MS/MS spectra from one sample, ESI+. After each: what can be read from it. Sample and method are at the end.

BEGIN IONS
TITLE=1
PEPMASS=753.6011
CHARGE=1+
121.1026 6
135.1173 11 C10H15+
149.1334 15 C11H17+
163.1490 12 C12H19+
177.1641 7 C13H21+
189.1651 5 C14H21+
191.1800 6 C14H23+
195.1389 15 C12H19O2+
203.1800 6 C15H23+
209.1541 8 C13H21O2+
235.1700 5 C15H23O2+
245.2259 7 C18H29+
249.1855 9 C16H25O2+
263.2010 8 C17H27O2+
323.2743 12 C24H35+
341.2835 20 C24H37O+
359.2947 100 C24H39O2+
360.2977 26
END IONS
The ion is C48H81O6+. Class: Steroids and steroid derivatives. Elutes at 4.2 min.

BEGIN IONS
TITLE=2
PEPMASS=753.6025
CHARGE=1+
121.1014 6 C9H13+
135.1167 10 C10H15+
149.1330 16 C11H17+
163.1484 10 C12H19+
177.1646 10 C13H21+
181.1236 6 C11H17O2+
191.1810 6
195.1384 16 C12H19O2+
209.1543 10 C13H21O2+
217.1960 6 C16H25+
223.1690 7 C14H23O2+
245.2259 6 C18H29+
249.1855 11 C16H25O2+
263.1997 9 C17H27O2+
323.2741 11 C24H35+
341.2840 18 C24H37O+
359.2945 100 C24H39O2+
360.2977 24
END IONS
The ion is C48H81O6+. Class: Steroids and steroid derivatives. Elutes at 4.2 min.

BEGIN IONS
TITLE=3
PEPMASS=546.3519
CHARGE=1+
86.0974 3
97.1008 1
104.1070 35 C5H14NO+
105.1104 4
109.1014 1 C8H13+
146.9825 32 C2H5NaO4P+
164.9942 2
176.9916 2 C3H7NaO5P+
184.0746 5
341.3043 20 C21H41O3+
342.3060 7
443.2548 3 C21H41NaO6P+
444.2560 2
487.0113 1
487.2786 100 C23H45NaO7P+ loss of C3H9N
488.2823 23
489.2859 6
546.3524 11 C26H54NNaO7P+ (precursor)
END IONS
Lipid LPC 18:0 (C26H54NO7P, [M+Na]+), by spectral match. (lysophosphatidylcholine). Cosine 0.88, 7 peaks. Elutes at 4.3 min.

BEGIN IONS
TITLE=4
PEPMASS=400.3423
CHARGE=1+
84.0837 3
85.0286 100 C4H5O2+
86.0305 6
107.0868 7
109.1015 3
119.0871 3
123.1190 4
129.0795 4
144.1022 23 C7H14NO2+
145.1035 5
161.1324 4
203.1796 3
239.2365 9 C16H31O+
257.2444 3
341.2684 18 C20H37O4+ loss of C3H9N
345.2387 4
385.3422 4
400.3408 61 C23H46NO4+ (precursor)
END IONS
Lipid: CAR 16:0 (C23H45NO4, [M+H]+). Elutes at 4.5 min.

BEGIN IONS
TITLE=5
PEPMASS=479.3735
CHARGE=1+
137.0954 8 C9H13O+
137.1301 4
149.0963 12 C10H13O+
159.1182 4
163.1131 10
165.0918 100 C10H13O2+
166.0943 15
177.0918 12 C11H13O2+
179.0770 4
189.0911 4
191.1076 10 C12H15O2+
201.1291 5
203.1059 4 C13H15O2+
205.1231 12 C13H17O2+
220.1387 4
233.1586 4
345.2332 4
443.3549 5 C29H47O3+ loss of 2 H2O
END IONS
Likely formula C29H50O5 ([M+H]+, ion C29H51O5+). Class: Prenol lipids. Elutes at 4.6 min.
Ranked candidates for C29H50O5 [M+H]+: 0.45 Cc1c(C)c2c(c(C)c1O)CCC(C)(CCCC(C)CCCC(C)(O)CCC(O)C(C)(C)O)O2 | 0.09 Cc1c(C)c2c(c(C)c1O)CCC(C)(CCCC(CO)CCCC(CO)CCCC(C)CO)O2 | 0.07 CCC(O)C(O)CCC(C)(O)CCCC(C)CCCC1(C)CCc2c(C)c(O)c(C)c(C)c2O1 | 0.39 something else

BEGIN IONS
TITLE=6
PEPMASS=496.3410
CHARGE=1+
86.0967 8 C5H12N+
104.1070 24 C5H14NO+
105.1124 5
124.9972 5
145.1036 4
161.1459 4
163.0648 4
165.0913 14 C10H13O2+
184.0746 100 C5H15NO4P+
185.0756 6
221.1375 4
239.2419 4
260.1233 5
274.2226 4
298.2697 4
478.2850 4
480.3428 5
496.3371 8 C24H51NO7P+ (precursor)
END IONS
[M+H]+ of LPC 16:0, C24H50NO7P (rule-based lipid annotation). Elutes at 4.7 min.

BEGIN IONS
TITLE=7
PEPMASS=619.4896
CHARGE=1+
321.2402 100 C18H34NaO3+
322.2439 18
323.2465 3
331.9559 1
351.9618 2
393.9698 2
413.9748 1
455.9877 2
475.9910 2
477.9895 3
540.0047 10
558.0178 4
END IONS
The ion is C36H68NaO6+. Elutes at 4.7 min.

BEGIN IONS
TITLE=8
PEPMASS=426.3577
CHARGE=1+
81.0609 7
85.0283 100 C4H5O2+
95.0863 9 C7H11+
109.1020 6 C8H13+
121.1019 7 C9H13+
130.0492 7 C5H8NO3+
135.1174 10 C10H15+
144.1030 33 C7H14NO2+
147.1169 6 C11H15+
153.1294 7
165.0916 13 C10H13O2+
181.1620 5
241.1378 6
247.2467 11
265.2532 9 C18H33O+
283.1904 5 C16H27O4+
367.2835 15 C22H39O4+ loss of C3H9N
426.3575 90 C25H48NO4+ (precursor)
END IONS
[M+H]+ of CAR 18:1, C25H47NO4 (rule-based lipid annotation). Elutes at 4.8 min.

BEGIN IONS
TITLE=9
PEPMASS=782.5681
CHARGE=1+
86.0948 6
104.1053 5
125.0016 7
146.9821 45 C2H5NaO4P+
184.0738 100
185.0753 7
468.2558 8
494.3657 5
577.5163 14 C35H70NaO4+
578.5247 5
598.4869 6
599.5007 34 C37H68NaO4+
600.5043 9
723.4933 19 C39H73NaO8P+ loss of C3H9N
724.4980 6
725.5007 8
780.5457 6
782.5665 23 C42H82NNaO8P+ (precursor)
END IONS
The ion is C42H82NNaO8P+. Class: Glycerophospholipids. Elutes at 5.0 min.

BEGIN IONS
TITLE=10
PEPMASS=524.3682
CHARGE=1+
86.0775 7
86.0989 8
104.1086 43
147.0830 7
166.0591 6
183.1418 6
184.0748 100 C5H15NO4P+
186.0096 7
199.1423 7
267.2761 6
270.2404 7
282.2794 9 C18H36NO+
317.1798 6
339.2838 7
341.2946 12
355.1772 7
504.3291 6
504.3604 8
END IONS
Fragments are those of a lysophosphatidylcholine. Mass fits LPC 18:0, C26H54NO7P, as [M+H]+. Elutes at 5.2 min.

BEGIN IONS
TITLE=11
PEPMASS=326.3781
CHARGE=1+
53.0259 1
73.9724 1
85.0975 1
102.1297 1
184.1820 2
184.2065 4 C12H26N+
185.2083 1
186.1318 1
186.2223 48 C12H28N+
187.2232 3
190.1250 1
310.1616 1
326.3786 100 C22H48N+ (precursor)
END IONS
[M]+ of C22H48N: Didecyl-dimethylammonium, CCCCCCCCCC[N+](C)(C)CCCCCCCCCC, or an isomer much like it. Class: Organonitrogen compounds. Elutes at 5.3 min.
Ranked candidates for C22H48N [M]+: 0.48 Didecyl-dimethylammonium, CCCCCCCCCC[N+](C)(C)CCCCCCCCCC | 0.52 something else

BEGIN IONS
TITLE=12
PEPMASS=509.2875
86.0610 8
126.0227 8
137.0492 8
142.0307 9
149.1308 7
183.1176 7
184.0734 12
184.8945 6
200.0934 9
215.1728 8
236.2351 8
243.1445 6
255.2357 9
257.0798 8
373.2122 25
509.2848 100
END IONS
No confident match or formula. Elutes at 5.5 min.

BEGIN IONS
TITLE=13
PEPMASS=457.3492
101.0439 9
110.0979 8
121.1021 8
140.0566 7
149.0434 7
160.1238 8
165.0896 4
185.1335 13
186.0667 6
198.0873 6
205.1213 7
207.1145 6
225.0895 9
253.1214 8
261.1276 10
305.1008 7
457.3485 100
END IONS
Unassigned. Elutes at 5.5 min.

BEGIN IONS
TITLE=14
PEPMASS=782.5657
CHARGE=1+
86.0972 13 C5H12N+
109.1040 8
146.9826 64 C2H5NaO4P+
164.9911 6
184.0743 100
185.0784 8
264.2748 6
467.2546 7 C23H41NaO6P+
575.5098 7
577.5172 18
578.5214 8
597.4780 6
599.4988 25
600.5055 14
723.4952 32 C39H73NaO8P+ loss of C3H9N
724.4946 14
780.5477 7
782.5621 36 C42H82NNaO8P+ (precursor)
END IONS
The ion is C42H82NNaO8P+. Class: Glycerophospholipids. Elutes at 5.5 min.

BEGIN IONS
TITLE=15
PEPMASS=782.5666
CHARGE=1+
86.0981 5
146.9827 79 C2H5NaO4P+
147.9901 5
164.9916 9
184.0744 100
185.0770 5
485.3604 6
575.5063 4 C37H67O4+
577.5170 22
578.5164 7
599.5017 33
600.5091 15
601.5061 4
722.5444 4
723.4879 23
724.4963 13
725.5107 5 C39H75NaO8P+ loss of C3H7N
782.5647 30 C42H82NNaO8P+ (precursor)
END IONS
The ion is C42H82NNaO8P+. Class: Glycerophospholipids. Elutes at 5.6 min.

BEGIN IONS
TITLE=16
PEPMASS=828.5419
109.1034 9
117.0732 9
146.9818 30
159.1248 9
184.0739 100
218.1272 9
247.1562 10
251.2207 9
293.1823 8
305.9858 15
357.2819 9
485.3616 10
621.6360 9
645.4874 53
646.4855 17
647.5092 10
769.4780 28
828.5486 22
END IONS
No annotation. Elutes at 6.1 min.

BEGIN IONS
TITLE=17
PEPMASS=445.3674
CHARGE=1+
121.1010 7 C9H13+
135.0802 8 C9H11O+
137.0985 11
149.0983 32
151.0764 8 C9H11O2+
163.1123 14 C11H15O+
165.0916 100 C10H13O2+
166.0949 17
177.0916 39 C11H13O2+
179.1078 9 C11H15O2+
189.0917 10 C12H13O2+
189.1282 10 C13H17O+
191.1073 21 C12H15O2+
203.1086 13
205.1233 27 C13H17O2+
206.1318 12
219.1385 17 C14H19O2+
231.1372 7 C15H19O2+
END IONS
The ion is C29H49O3+. Class: Prenol lipids. Elutes at 6.1 min.
Ranked candidates for C29H48O3 [M+H]+: 0.07 Cc1c(C)c2c(c(C)c1O)CC(=O)C(C)(CCCC(C)CCCC(C)CCCC(C)C)O2 | 0.05 Cc1c(C)c2c(c(C)c1O)CCC(C)(CCCC(C)CCCC(C)CCCC(C)C=O)O2 (in silico) | 0.88 something else

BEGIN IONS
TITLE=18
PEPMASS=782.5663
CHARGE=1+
86.0960 11 C5H12N+
146.9830 100 C2H5NaO4P+
147.9854 7
164.9927 9 C2H7NaO5P+
184.0742 93
185.0764 8
577.5181 23
578.5219 11
597.4860 7
599.4990 40
600.5040 17
601.5202 5
721.4700 5
723.4921 43 C39H73NaO8P+ loss of C3H9N
724.4933 13
725.4982 7
780.5477 5
782.5652 40 C42H82NNaO8P+ (precursor)
END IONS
The ion is C42H82NNaO8P+. Class: Glycerophospholipids. Elutes at 6.1 min.

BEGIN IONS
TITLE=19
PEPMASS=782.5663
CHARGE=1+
86.0956 2
125.1367 2
146.9829 31 C2H5NaO4P+
149.1381 2
164.9923 2
184.0741 100
185.0763 4
441.2328 1
575.4933 2
577.5204 7
578.5222 2
597.4783 2
599.5002 10 C37H68NaO4+
600.5071 8 C33H72NNaO4P+
721.4793 2
723.4946 12 C39H73NaO8P+ loss of C3H9N
724.4999 3
782.5665 14 C42H82NNaO8P+ (precursor)
END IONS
The ion is C42H82NNaO8P+. Class: Glycerophospholipids. Elutes at 6.6 min.

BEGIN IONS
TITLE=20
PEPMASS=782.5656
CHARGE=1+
86.0947 3
93.0705 3
125.0009 3
146.9820 23 C2H5NaO4P+
164.9909 3
184.0739 100
185.0772 4
575.5037 2
577.5218 4 C37H69O4+
578.5265 3
597.4894 2
598.4885 3
599.4973 8
600.5028 5
723.4919 9 C39H73NaO8P+ loss of C3H9N
724.4985 3
725.4981 2
782.5640 13 C42H82NNaO8P+ (precursor)
END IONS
The ion is C42H82NNaO8P+. Class: Glycerophospholipids. Elutes at 6.6 min.

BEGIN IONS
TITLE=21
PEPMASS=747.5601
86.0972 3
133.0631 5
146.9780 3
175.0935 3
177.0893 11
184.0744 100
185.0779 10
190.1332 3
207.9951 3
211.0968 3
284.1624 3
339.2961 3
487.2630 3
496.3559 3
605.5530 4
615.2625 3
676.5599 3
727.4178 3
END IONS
No annotation. Elutes at 6.8 min.

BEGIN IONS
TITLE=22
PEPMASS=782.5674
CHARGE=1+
86.0957 3
113.0977 2
117.0919 2
124.9919 3
146.9826 21 C2H5NaO4P+
164.9927 3
184.0739 100
185.0783 4
264.2687 3
496.3383 2
577.5211 5
578.5120 3
597.4530 2
599.4991 6
600.5032 3
723.4911 6 C39H73NaO8P+ loss of C3H9N
724.5009 5
782.5645 10 C42H82NNaO8P+ (precursor)
END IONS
The ion is C42H82NNaO8P+. Class: Glycerophospholipids. Elutes at 7.1 min.

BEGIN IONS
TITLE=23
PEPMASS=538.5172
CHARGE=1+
77.8815 5
83.0524 6
109.1033 6
126.0897 5
183.1202 5
236.2477 5
252.2285 5
252.2631 15
256.2649 9 C16H34NO+
264.2686 100 C18H34N+
265.2738 18
268.2744 6
278.2636 5
281.2926 5
282.2784 34 C18H36NO+
283.2736 19
524.5217 5
536.5633 7
END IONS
Level 3: Cer 18:1;O2/16:0 | C34H67NO3 | [M+H]+. Elutes at 7.2 min.

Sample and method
Species: Mus musculus
Acquired on: impact
This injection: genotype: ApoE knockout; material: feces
Dataset: ApoE-Knockout Mice Hypoxia Antibiotics
Repository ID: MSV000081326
